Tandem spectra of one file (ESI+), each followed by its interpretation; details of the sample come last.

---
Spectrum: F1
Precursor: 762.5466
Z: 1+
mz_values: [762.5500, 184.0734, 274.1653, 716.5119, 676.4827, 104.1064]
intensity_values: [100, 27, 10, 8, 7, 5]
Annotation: Lipid: PC O-36:7 (C44H76NO7P, [M+H]+). RT = 1195 s

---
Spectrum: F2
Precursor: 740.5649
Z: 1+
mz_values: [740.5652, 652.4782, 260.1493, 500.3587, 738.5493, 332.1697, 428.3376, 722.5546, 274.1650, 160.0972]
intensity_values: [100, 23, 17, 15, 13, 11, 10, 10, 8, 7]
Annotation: Formula C42H77NO9 ([M+H]+), rings plus double bonds: 5. No structure assigned. RT = 1205 s

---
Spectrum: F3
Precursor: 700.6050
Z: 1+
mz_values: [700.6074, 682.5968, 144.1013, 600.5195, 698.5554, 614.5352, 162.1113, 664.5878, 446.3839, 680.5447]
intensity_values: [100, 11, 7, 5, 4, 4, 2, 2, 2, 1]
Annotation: Tentative composition C41H82NO7+. (p = 0.51). RT = 1213 s

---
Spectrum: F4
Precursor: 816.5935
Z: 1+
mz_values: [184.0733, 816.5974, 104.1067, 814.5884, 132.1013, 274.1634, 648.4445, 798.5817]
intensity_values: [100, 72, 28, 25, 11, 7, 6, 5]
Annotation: Lipid: PC O-40:8 (C48H82NO7P, [M+H]+). RT = 1219 s

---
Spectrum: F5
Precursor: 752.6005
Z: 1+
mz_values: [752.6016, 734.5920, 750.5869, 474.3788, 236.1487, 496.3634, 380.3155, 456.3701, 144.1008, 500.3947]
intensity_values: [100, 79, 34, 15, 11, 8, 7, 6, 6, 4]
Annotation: Formula only (level 4): C44H81NO8, [M+H]+. RT = 1243 s

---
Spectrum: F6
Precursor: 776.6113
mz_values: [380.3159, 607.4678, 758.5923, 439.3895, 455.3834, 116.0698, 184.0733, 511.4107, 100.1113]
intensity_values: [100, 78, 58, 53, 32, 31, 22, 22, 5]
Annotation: No annotation. RT = 1244 s

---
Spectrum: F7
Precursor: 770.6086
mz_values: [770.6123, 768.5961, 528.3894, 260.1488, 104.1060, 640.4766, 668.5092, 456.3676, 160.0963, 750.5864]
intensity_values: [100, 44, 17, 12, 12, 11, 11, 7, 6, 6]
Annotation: Unknown. RT = 1246 s

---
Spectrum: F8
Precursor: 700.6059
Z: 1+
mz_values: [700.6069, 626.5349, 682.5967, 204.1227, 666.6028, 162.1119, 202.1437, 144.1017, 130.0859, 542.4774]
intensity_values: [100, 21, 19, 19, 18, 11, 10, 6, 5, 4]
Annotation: Ion formula C41H82NO7+; adduct and structure open. (p = 0.94). RT = 1249 s

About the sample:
Organism: Dichothrix
Mass spectrometer: impact II
Preparation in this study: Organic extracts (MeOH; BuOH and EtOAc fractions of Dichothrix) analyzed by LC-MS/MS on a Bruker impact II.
Sample metadata: extract: butanol
Title: Sea Urchin Feeding studies
